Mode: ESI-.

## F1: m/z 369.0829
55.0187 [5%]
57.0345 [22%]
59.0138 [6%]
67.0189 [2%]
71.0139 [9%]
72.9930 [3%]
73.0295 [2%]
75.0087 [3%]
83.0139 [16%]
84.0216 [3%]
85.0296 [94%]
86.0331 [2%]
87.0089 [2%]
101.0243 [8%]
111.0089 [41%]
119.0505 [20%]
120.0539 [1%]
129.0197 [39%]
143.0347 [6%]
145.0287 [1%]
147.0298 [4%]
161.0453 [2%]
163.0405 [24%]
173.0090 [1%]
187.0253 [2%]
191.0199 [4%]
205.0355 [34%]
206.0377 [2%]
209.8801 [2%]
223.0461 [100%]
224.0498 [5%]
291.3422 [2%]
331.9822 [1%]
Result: Composition C16H17O10-; not identified further. CE 27.5.
Peak assignments: m/z 55.0187 C3H3O-; m/z 57.0345 C3H5O-; m/z 59.0138 C2H3O2-; m/z 71.0139 C3H3O2-; m/z 83.0139 C4H3O2-; m/z 85.0296 C4H5O2-; m/z 101.0243 C4H5O3-; m/z 111.0089 C5H3O3-; m/z 119.0505 C8H7O-; m/z 129.0197 C5H5O4-; m/z 143.0347 C6H7O4-; m/z 147.0298 C5H7O5-; m/z 163.0405 C9H7O3-; m/z 205.0355 C7H9O7-; m/z 223.0461 C7H11O8-

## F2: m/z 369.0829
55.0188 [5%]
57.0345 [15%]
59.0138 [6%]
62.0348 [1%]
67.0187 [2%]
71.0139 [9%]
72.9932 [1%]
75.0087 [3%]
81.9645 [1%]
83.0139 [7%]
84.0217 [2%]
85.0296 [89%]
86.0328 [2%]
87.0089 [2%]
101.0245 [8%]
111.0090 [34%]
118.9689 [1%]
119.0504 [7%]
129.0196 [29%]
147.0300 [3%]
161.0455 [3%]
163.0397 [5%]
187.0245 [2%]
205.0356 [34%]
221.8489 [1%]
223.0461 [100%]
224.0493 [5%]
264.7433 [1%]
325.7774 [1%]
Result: Ion C16H17O10-, likely [M-H]- of C16H18O10; structure open. CE 27.5.
Peak assignments: m/z 55.0188 C3H3O-; m/z 57.0345 C3H5O-; m/z 59.0138 C2H3O2-; m/z 71.0139 C3H3O2-; m/z 83.0139 C4H3O2-; m/z 85.0296 C4H5O2-; m/z 101.0245 C4H5O3-; m/z 111.0090 C5H3O3-; m/z 119.0504 C8H7O-; m/z 129.0196 C5H5O4-; m/z 163.0397 C9H7O3-; m/z 205.0356 C7H9O7-; m/z 223.0461 C7H11O8-
Chance of each structure for C16H18O10 [M-H]-: 9% COC(C(O)C(=O)O)C(O)C(OC(=O)C=Cc1ccc(O)cc1)C(=O)O (in silico); 4% COC(C(OC(=O)C=Cc1ccc(O)cc1)C(=O)O)C(O)C(O)C(=O)O (in silico); 87% none of these

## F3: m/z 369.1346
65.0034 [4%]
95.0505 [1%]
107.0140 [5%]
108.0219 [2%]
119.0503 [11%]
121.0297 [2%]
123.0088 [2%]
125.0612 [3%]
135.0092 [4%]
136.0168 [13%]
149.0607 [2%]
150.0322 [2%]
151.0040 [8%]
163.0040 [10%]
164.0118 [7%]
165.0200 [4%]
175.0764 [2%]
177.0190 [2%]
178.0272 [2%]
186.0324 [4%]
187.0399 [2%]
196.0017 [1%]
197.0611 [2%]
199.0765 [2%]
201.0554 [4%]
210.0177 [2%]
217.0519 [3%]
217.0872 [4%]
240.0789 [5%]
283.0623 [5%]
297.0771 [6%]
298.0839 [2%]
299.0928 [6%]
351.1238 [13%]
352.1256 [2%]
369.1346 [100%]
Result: Ion C21H21O6-, likely [M-H]- of C21H22O6; structure open. CE 27.5.
Peak assignments: m/z 65.0034 C4HO-; m/z 95.0505 C6H7O-; m/z 108.0219 C6H4O2-•; m/z 119.0503 C8H7O-; m/z 121.0297 C7H5O2-; m/z 125.0612 C7H9O2-; m/z 136.0168 C7H4O3-•; m/z 149.0607 C9H9O2-; m/z 150.0322 C8H6O3-•; m/z 165.0200 C8H5O4-; m/z 175.0764 C11H11O2-; m/z 177.0190 C9H5O4-; m/z 178.0272 C9H6O4-•; m/z 186.0324 C11H6O3-•; m/z 187.0399 C11H7O3-; m/z 197.0611 C13H9O2-; m/z 199.0765 C13H11O2-; m/z 201.0554 C12H9O3-; m/z 210.0177 C9H6O6-•; m/z 217.0519 C12H9O4-; m/z 217.0872 C13H13O3-; m/z 240.0789 C15H12O3-•; m/z 283.0623 C16H11O5- (C5H10O lost); m/z 297.0771 C17H13O5- (C4H8O lost); m/z 299.0928 C17H15O5- (C4H6O lost); m/z 351.1238 C21H19O5- (H2O lost); m/z 369.1346 C21H21O6- precursor
Chance of each structure for C21H22O6 [M-H]-: 26% C=C(C)C(O)Cc1c(O)cc(O)c2c1OC(c1ccc(OC)cc1)CC2=O; 74% none of these

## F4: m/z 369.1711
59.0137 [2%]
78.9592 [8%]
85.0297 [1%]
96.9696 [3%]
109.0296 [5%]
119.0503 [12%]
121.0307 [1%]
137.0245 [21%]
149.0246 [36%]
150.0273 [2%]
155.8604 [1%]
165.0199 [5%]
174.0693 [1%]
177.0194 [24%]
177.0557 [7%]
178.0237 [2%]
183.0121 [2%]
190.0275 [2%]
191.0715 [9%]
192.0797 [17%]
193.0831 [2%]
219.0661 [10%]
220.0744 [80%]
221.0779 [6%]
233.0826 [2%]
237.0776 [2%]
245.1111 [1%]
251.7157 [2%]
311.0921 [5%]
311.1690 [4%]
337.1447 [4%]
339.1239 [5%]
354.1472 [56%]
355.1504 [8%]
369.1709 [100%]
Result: Ion C22H25O5-, likely [M-H]- of C22H26O5; structure open. CE 27.5.
Peak assignments: m/z 109.0296 C6H5O2-; m/z 119.0503 C8H7O-; m/z 137.0245 C7H5O3-; m/z 149.0246 C8H5O3-; m/z 165.0199 C8H5O4-; m/z 177.0194 C9H5O4-; m/z 177.0557 C10H9O3-; m/z 191.0715 C11H11O3-; m/z 192.0797 C11H12O3-•; m/z 219.0661 C12H11O4-; m/z 220.0744 C12H12O4-•; m/z 311.0921 C18H15O5- (C4H10 lost); m/z 337.1447 C21H21O4- (CH4O lost); m/z 339.1239 C20H19O5- (C2H6 lost); m/z 354.1472 C21H22O5-•; m/z 369.1709 C22H25O5- precursor

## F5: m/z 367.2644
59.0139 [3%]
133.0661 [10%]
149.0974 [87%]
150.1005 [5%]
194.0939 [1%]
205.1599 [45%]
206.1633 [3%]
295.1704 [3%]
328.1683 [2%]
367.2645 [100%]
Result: Ion C25H35O2-, likely [M-H]- of C25H36O2; structure open. Likely class: Benzene and substituted derivatives. CE 27.5.
Peak assignments: m/z 133.0661 C9H9O-; m/z 149.0974 C10H13O-; m/z 205.1599 C14H21O-; m/z 367.2645 C25H35O2- precursor
Chance of each structure for C25H36O2 [M-H]-: 18% CC(C)(C)CC(C)(C)c1ccc(O)c(Cc2cc(C(C)(C)C)ccc2O)c1 (in silico); 4% CC(C)(C)c1cc(Cc2cccc(C(C)(C)C)c2O)c(O)c(C(C)(C)C)c1; 3% CC(C)(C)c1ccc(O)c(Cc2cc(C(C)(C)C)cc(C(C)(C)C)c2O)c1 (in silico); 75% none of these

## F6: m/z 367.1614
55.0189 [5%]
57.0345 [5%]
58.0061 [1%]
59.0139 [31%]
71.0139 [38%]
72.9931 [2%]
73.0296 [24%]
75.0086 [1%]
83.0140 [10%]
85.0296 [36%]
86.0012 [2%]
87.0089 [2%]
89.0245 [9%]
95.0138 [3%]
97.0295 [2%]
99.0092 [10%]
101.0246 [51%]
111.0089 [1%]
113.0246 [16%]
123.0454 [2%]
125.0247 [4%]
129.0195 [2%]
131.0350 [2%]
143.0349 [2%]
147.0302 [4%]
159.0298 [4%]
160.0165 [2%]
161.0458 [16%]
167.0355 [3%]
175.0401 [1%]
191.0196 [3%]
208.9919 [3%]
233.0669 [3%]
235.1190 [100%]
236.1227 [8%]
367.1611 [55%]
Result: Composition C15H27O10-; not identified further. CE 27.5.
Peak assignments: m/z 55.0189 C3H3O-; m/z 57.0345 C3H5O-; m/z 59.0139 C2H3O2-; m/z 71.0139 C3H3O2-; m/z 73.0296 C3H5O2-; m/z 83.0140 C4H3O2-; m/z 85.0296 C4H5O2-; m/z 89.0245 C3H5O3-; m/z 99.0092 C4H3O3-; m/z 101.0246 C4H5O3-; m/z 113.0246 C5H5O3-; m/z 161.0458 C6H9O5-; m/z 235.1190 C10H19O6-; m/z 367.1611 C15H27O10- precursor

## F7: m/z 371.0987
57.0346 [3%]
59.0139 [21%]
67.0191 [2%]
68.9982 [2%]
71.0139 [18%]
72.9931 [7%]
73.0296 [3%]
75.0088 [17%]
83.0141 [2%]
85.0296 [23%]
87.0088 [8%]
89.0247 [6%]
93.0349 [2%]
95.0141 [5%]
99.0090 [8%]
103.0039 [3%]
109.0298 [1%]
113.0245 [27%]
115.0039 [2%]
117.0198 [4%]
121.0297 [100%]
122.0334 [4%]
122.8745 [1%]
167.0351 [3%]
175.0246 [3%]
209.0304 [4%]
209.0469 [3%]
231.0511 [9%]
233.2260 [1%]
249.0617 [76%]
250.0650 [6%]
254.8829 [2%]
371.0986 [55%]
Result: [M-H]-, C16H20O10, O1C(OCC(O)COC(=O)c2ccccc2)C(O)C(O)C(O)C1C(=O)O, 6-(3-benzoyloxy-2-hydroxypropoxy)-3,4,5-trihydroxyoxane-2-carboxylic acid [level 2] Stereochemistry is not determined. Compound class: Organic oxygen compounds / Organooxygen compounds. CE 27.5.
Peak assignments: m/z 57.0346 C3H5O-; m/z 59.0139 C2H3O2-; m/z 67.0191 C4H3O-; m/z 68.9982 C3HO2-; m/z 71.0139 C3H3O2-; m/z 72.9931 C2HO3-; m/z 73.0296 C3H5O2-; m/z 75.0088 C2H3O3-; m/z 83.0141 C4H3O2-; m/z 85.0296 C4H5O2-; m/z 87.0088 C3H3O3-; m/z 89.0247 C3H5O3-; m/z 93.0349 C6H5O-; m/z 95.0141 C5H3O2-; m/z 99.0090 C4H3O3-; m/z 103.0039 C3H3O4-; m/z 109.0298 C6H5O2-; m/z 113.0245 C5H5O3-; m/z 115.0039 C4H3O4-; m/z 117.0198 C4H5O4-; m/z 121.0297 C7H5O2-; m/z 175.0246 C6H7O6-; m/z 231.0511 C9H11O7-; m/z 249.0617 C9H13O8-; m/z 371.0986 C16H19O10- precursor

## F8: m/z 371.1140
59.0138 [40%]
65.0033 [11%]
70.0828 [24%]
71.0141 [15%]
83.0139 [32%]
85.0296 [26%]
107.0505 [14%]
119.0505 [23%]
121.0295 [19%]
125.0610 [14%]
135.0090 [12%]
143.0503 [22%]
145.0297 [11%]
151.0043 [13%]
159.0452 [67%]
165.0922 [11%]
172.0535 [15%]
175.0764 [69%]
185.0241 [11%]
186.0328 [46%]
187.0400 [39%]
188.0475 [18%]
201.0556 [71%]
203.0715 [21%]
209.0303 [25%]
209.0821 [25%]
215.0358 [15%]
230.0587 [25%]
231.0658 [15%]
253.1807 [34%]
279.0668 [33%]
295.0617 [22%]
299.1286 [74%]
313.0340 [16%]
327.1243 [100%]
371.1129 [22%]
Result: Ion C20H19O7-, likely [M-H]- of C20H20O7; structure open. CE 27.5.
Peak assignments: m/z 59.0138 C2H3O2-; m/z 65.0033 C4HO-; m/z 71.0141 C3H3O2-; m/z 83.0139 C4H3O2-; m/z 85.0296 C4H5O2-; m/z 107.0505 C7H7O-; m/z 119.0505 C8H7O-; m/z 121.0295 C7H5O2-; m/z 125.0610 C7H9O2-; m/z 143.0503 C10H7O-; m/z 145.0297 C9H5O2-; m/z 159.0452 C10H7O2-; m/z 165.0922 C10H13O2-; m/z 172.0535 C11H8O2-•; m/z 175.0764 C11H11O2-; m/z 186.0328 C11H6O3-•; m/z 187.0400 C11H7O3-; m/z 188.0475 C11H8O3-•; m/z 201.0556 C12H9O3-; m/z 203.0715 C12H11O3-; m/z 209.0821 C11H13O4-; m/z 215.0358 C12H7O4-; m/z 230.0587 C13H10O4-•; m/z 231.0658 C13H11O4-; m/z 279.0668 C17H11O4- (C3H8O3 lost); m/z 295.0617 C17H11O5- (C3H8O2 lost); m/z 299.1286 C18H19O4- (C2O3 lost); m/z 327.1243 C19H19O5- (CO2 lost); m/z 371.1129 C20H19O7- precursor

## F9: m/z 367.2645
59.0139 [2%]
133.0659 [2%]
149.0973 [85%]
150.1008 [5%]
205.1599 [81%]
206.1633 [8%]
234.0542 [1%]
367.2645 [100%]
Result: Ion C25H35O2-, likely [M-H]- of C25H36O2; structure open. Likely class: Benzene and substituted derivatives. CE 27.5.
Peak assignments: m/z 149.0973 C10H13O-; m/z 205.1599 C14H21O-; m/z 367.2645 C25H35O2- precursor
Chance of each structure for C25H36O2 [M-H]-: 18% CC(C)(C)CC(C)(C)c1ccc(O)c(Cc2cc(C(C)(C)C)ccc2O)c1 (in silico); 4% CC(C)(C)c1cc(Cc2cccc(C(C)(C)C)c2O)c(O)c(C(C)(C)C)c1; 3% CC(C)(C)c1ccc(O)c(Cc2cc(C(C)(C)C)cc(C(C)(C)C)c2O)c1 (in silico); 75% none of these

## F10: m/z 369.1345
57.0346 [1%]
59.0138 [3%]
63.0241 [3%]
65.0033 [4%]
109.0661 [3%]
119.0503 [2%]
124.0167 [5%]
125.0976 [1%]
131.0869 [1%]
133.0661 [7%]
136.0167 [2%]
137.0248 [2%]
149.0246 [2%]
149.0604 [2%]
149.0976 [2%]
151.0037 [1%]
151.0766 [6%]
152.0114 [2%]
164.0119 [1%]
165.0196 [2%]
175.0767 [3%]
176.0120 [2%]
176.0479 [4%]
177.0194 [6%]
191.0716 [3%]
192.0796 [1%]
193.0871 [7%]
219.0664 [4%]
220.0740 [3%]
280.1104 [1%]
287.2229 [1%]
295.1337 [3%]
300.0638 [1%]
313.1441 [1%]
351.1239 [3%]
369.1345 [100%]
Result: Ion C21H21O6-, likely [M-H]- of C21H22O6; structure open. CE 27.5.
Peak assignments: m/z 57.0346 C3H5O-; m/z 59.0138 C2H3O2-; m/z 63.0241 C5H3-; m/z 65.0033 C4HO-; m/z 109.0661 C7H9O-; m/z 119.0503 C8H7O-; m/z 124.0167 C6H4O3-•; m/z 125.0976 C8H13O-; m/z 131.0869 C10H11-; m/z 133.0661 C9H9O-; m/z 136.0167 C7H4O3-•; m/z 137.0248 C7H5O3-; m/z 149.0246 C8H5O3-; m/z 149.0604 C9H9O2-; m/z 149.0976 C10H13O-; m/z 151.0766 C9H11O2-; m/z 152.0114 C7H4O4-•; m/z 165.0196 C8H5O4-; m/z 175.0767 C11H11O2-; m/z 176.0479 C10H8O3-•; m/z 177.0194 C9H5O4-; m/z 191.0716 C11H11O3-; m/z 192.0796 C11H12O3-•; m/z 193.0871 C11H13O3-; m/z 219.0664 C12H11O4-; m/z 220.0740 C12H12O4-•; m/z 280.1104 C18H16O3-•; m/z 295.1337 C19H19O3- (C2H2O3 lost); m/z 300.0638 C16H12O6-•; m/z 313.1441 C19H21O4- (C2O2 lost); m/z 351.1239 C21H19O5- (H2O lost); m/z 369.1345 C21H21O6- precursor

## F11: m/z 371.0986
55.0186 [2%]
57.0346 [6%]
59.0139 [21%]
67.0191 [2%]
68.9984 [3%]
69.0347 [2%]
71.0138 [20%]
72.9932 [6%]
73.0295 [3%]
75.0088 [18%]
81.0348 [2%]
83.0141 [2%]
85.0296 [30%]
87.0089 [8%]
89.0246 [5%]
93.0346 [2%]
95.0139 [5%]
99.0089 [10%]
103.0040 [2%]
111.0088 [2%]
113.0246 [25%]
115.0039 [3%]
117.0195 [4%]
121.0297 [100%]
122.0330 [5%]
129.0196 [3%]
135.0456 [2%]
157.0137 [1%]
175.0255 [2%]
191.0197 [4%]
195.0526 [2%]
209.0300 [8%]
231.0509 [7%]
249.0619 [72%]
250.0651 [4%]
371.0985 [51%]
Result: C16H20O10, seen as [M-H]-. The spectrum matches 6-(3-benzoyloxy-2-hydroxypropoxy)-3,4,5-trihydroxyoxane-2-carboxylic acid, O(CC(O)COC(=O)c1ccccc1)C1OC(C(=O)O)C(O)C(O)C1O (MSI level 2). Stereochemistry is not determined. (Organic oxygen compounds > Organooxygen compounds). CE 27.5.
Peak assignments: m/z 57.0346 C3H5O-; m/z 59.0139 C2H3O2-; m/z 67.0191 C4H3O-; m/z 68.9984 C3HO2-; m/z 69.0347 C4H5O-; m/z 71.0138 C3H3O2-; m/z 72.9932 C2HO3-; m/z 73.0295 C3H5O2-; m/z 75.0088 C2H3O3-; m/z 81.0348 C5H5O-; m/z 83.0141 C4H3O2-; m/z 85.0296 C4H5O2-; m/z 87.0089 C3H3O3-; m/z 89.0246 C3H5O3-; m/z 93.0346 C6H5O-; m/z 95.0139 C5H3O2-; m/z 99.0089 C4H3O3-; m/z 103.0040 C3H3O4-; m/z 111.0088 C5H3O3-; m/z 113.0246 C5H5O3-; m/z 115.0039 C4H3O4-; m/z 117.0195 C4H5O4-; m/z 121.0297 C7H5O2-; m/z 129.0196 C5H5O4-; m/z 157.0137 C6H5O5-; m/z 175.0255 C6H7O6-; m/z 231.0509 C9H11O7-; m/z 249.0619 C9H13O8-; m/z 371.0985 C16H19O10- precursor

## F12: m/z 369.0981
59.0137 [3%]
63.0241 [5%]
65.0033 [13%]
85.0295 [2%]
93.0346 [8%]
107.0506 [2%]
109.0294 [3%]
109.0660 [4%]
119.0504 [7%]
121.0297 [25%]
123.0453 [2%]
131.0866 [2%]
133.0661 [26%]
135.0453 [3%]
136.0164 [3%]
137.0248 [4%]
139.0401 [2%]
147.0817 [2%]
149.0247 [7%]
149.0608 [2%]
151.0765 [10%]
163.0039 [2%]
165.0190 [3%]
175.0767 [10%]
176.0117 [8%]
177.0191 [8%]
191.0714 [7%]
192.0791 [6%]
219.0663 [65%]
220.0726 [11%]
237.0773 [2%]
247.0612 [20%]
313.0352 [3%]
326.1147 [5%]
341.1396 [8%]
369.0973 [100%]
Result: Composition C20H17O7-; not identified further. Likely class: Flavonoids. CE 27.5.
Peak assignments: m/z 59.0137 C2H3O2-; m/z 63.0241 C5H3-; m/z 65.0033 C4HO-; m/z 93.0346 C6H5O-; m/z 109.0294 C6H5O2-; m/z 109.0660 C7H9O-; m/z 119.0504 C8H7O-; m/z 121.0297 C7H5O2-; m/z 133.0661 C9H9O-; m/z 135.0453 C8H7O2-; m/z 137.0248 C7H5O3-; m/z 149.0247 C8H5O3-; m/z 151.0765 C9H11O2-; m/z 165.0190 C8H5O4-; m/z 175.0767 C11H11O2-; m/z 177.0191 C9H5O4-; m/z 191.0714 C11H11O3-; m/z 219.0663 C12H11O4-; m/z 247.0612 C13H11O5-; m/z 313.0352 C16H9O7- (C4H8 lost); m/z 369.0973 C20H17O7- precursor

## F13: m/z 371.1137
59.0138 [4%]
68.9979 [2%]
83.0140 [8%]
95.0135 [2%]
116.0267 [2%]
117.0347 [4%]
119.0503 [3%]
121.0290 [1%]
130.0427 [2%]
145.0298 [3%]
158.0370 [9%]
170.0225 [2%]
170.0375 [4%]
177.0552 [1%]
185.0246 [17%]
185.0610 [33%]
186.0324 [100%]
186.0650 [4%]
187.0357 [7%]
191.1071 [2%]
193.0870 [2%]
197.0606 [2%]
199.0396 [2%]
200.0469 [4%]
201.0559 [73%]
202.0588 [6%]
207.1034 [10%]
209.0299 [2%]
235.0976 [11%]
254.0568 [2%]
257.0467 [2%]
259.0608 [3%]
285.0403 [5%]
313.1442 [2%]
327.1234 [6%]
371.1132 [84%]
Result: Ion C20H19O7-, likely [M-H]- of C20H20O7; structure open. CE 27.5.
Peak assignments: m/z 83.0140 C4H3O2-; m/z 117.0347 C8H5O-; m/z 185.0610 C12H9O2-; m/z 186.0324 C11H6O3-•; m/z 201.0559 C12H9O3-; m/z 207.1034 C12H15O3-; m/z 235.0976 C13H15O4-; m/z 285.0403 C15H9O6- (C5H10O lost); m/z 327.1234 C19H19O5- (CO2 lost); m/z 371.1132 C20H19O7- precursor

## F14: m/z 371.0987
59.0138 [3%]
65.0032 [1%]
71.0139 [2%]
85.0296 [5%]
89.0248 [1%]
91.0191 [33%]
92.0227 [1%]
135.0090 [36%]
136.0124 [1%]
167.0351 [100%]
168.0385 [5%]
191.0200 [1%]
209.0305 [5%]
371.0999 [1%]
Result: Ion C16H19O10-, likely [M-H]- of C16H20O10; structure open. CE 27.5.
Peak assignments: m/z 85.0296 C4H5O2-; m/z 167.0351 C8H7O4-; m/z 209.0305 C6H9O8-; m/z 371.0999 C16H19O10- precursor

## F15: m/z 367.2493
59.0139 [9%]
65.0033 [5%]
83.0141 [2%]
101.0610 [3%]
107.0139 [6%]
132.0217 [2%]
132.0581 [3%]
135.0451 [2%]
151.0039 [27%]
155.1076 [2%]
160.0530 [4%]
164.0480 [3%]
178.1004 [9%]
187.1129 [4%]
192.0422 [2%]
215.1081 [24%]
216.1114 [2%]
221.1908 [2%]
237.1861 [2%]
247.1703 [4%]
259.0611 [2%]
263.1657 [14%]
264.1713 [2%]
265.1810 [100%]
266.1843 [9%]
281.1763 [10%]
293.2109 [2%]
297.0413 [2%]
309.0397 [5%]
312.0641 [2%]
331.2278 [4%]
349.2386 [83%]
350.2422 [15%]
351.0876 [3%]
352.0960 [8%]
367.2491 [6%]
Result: Ion C21H35O5-, likely [M-H]- of C21H36O5; structure open. CE 27.5.
Peak assignments: m/z 59.0139 C2H3O2-; m/z 65.0033 C4HO-; m/z 187.1129 C13H15O-; m/z 247.1703 C16H23O2-; m/z 263.1657 C16H23O3-; m/z 265.1810 C16H25O3-; m/z 281.1763 C16H25O4- (C5H10O lost); m/z 349.2386 C21H33O4- (H2O lost); m/z 367.2491 C21H35O5- precursor
Chance of each structure for C21H36O5 [M-H]-: 10% CC(C)CCC1=C(O)C(O)(CCC(C)C)C(=O)C(C(O)CC(C)C)=C1O; 9% CCC(C)C(=O)C1=C(O)C(O)(C(O)CCC(C)C)C(CC=C(C)C)C1O; 5% CCC(C)C(O)C1=C(O)C(CCC(C)C)=C(O)C(O)(CCC(C)C)C1=O; 4% CC(C)CCC(O)C1(O)C(O)=C(C(=O)CC(C)C)C(=O)C1CCC(C)C; 72% none of these

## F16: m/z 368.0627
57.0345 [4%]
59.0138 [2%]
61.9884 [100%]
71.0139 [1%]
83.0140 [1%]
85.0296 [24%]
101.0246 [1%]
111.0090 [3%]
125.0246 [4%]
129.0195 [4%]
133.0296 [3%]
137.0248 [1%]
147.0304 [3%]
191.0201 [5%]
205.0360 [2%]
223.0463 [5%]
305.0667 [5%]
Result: Level 4: C15H14NO10-. CE 27.5.
Peak assignments: m/z 85.0296 C4H5O2-; m/z 129.0195 C5H5O4-; m/z 191.0201 C6H7O7-

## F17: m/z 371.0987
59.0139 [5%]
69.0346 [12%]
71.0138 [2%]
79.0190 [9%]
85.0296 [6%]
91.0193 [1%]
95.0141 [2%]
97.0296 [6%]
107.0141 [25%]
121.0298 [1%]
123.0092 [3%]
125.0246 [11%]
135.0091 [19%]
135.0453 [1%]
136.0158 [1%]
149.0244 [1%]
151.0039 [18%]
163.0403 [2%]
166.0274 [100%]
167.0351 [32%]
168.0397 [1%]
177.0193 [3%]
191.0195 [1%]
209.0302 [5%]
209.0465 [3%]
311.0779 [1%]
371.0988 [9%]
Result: Ion C16H19O10-, likely [M-H]- of C16H20O10; structure open. Likely class: Organooxygen compounds. CE 27.5.
Peak assignments: m/z 59.0139 C2H3O2-; m/z 69.0346 C4H5O-; m/z 79.0190 C5H3O-; m/z 85.0296 C4H5O2-; m/z 97.0296 C5H5O2-; m/z 125.0246 C6H5O3-; m/z 166.0274 C8H6O4-•; m/z 167.0351 C8H7O4-; m/z 209.0302 C6H9O8-; m/z 371.0988 C16H19O10- precursor
Chance of each structure for C16H20O10 [M-H]-: 13% COC(=O)c1cc(OC2OC(COC(C)=O)C(O)C(O)C2O)ccc1O (in silico); 4% COC(=O)c1cc(O)ccc1OC1OC(COC(C)=O)C(O)C(O)C1O (in silico); 83% none of these

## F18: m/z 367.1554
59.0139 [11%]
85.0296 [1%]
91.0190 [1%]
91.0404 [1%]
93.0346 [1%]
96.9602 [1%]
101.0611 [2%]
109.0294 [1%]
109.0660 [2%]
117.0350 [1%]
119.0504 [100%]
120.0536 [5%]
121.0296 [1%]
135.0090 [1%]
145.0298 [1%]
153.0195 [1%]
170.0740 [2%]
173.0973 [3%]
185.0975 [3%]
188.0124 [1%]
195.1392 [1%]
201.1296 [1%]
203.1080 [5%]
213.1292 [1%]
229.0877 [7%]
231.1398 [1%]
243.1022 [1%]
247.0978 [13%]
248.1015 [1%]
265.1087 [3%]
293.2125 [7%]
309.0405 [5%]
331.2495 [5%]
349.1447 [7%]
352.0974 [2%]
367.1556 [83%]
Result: Ion C22H23O5-, likely [M-H]- of C22H24O5; structure open. CE 27.5.
Peak assignments: m/z 59.0139 C2H3O2-; m/z 119.0504 C8H7O-; m/z 203.1080 C13H15O2-; m/z 229.0877 C14H13O3-; m/z 247.0978 C14H15O4-; m/z 349.1447 C22H21O4- (H2O lost); m/z 367.1556 C22H23O5- precursor

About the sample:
Organism listed for the study: Rhynchosia volubilis
Mass spectrometer: Q Exactive
Project: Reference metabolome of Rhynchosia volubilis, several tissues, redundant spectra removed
